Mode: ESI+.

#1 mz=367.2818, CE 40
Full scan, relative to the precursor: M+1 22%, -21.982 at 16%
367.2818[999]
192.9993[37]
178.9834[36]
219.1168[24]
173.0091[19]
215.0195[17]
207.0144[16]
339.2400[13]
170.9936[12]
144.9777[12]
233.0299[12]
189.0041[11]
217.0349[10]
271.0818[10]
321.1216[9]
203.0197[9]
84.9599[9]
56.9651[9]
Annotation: Unknown. It comes off at 595 s.

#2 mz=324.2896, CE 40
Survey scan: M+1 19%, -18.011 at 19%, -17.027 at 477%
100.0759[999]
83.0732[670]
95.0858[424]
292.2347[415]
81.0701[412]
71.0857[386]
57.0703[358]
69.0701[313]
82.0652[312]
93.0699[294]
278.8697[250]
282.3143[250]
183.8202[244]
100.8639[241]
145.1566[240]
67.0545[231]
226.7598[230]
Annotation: Assigned ions: 100.0759 C5H10NO+, 95.0858 C7H11+, 81.0701 C6H9+. Ion formula C20H38NO2+; adduct and structure open. Confidence 0.94. It comes off at 596 s.
Possible structures for C20H39NO3 [M+H-H2O]+ (probability): 34% N-octadecanoyl-glycine, CCCCCCCCCCCCCCCCCC(=O)NCC(=O)O; 66% not listed

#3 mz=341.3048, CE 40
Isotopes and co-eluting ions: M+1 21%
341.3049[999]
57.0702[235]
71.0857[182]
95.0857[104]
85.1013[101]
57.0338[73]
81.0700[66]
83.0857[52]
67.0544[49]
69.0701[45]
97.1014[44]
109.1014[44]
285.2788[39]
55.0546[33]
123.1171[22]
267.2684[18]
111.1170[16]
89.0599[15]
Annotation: Fragments: 95.0857 C7H11+, 85.1013 C6H13+, 71.0857 C5H11+, 57.0702 C4H9+. Ion formula C21H41O3+; adduct and structure open. Likely class: Glycerolipids. Confidence 1.00. It comes off at 603 s.

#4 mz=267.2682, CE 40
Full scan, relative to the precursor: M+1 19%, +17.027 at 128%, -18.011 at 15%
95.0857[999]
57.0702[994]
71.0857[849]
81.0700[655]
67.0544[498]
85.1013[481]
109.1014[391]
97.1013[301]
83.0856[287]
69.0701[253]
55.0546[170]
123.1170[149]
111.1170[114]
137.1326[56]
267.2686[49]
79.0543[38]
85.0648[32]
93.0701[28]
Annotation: Assigned ions: 95.0857 C7H11+, 57.0702 C4H9+. Ion formula C18H35O+; adduct and structure open. Likely class: Fatty Acyls. Confidence 1.00. It comes off at 603 s.

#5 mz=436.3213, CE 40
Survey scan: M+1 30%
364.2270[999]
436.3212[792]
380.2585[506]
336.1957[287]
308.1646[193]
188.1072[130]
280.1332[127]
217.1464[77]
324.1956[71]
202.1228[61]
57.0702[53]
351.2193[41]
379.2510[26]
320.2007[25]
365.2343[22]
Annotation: Peaks explained: 380.2585 C25H34NO2+, 364.2270 C24H30NO2+, 336.1957 C22H26NO2+. Formula only (level 4): ion C29H42NO2+; adduct uncertain. It comes off at 610 s.

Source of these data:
Organism or sample type: Mus musculus
MS platform: Thermo Q Exactive HF hybrid Orbitrap
Study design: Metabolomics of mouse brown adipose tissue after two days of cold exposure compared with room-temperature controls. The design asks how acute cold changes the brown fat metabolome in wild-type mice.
Treatment: cold exposure 4 C
Material: brown adipose tissue
Genotype: wild type
Method: positive mode, BEH C18
Time: 2 days
Project: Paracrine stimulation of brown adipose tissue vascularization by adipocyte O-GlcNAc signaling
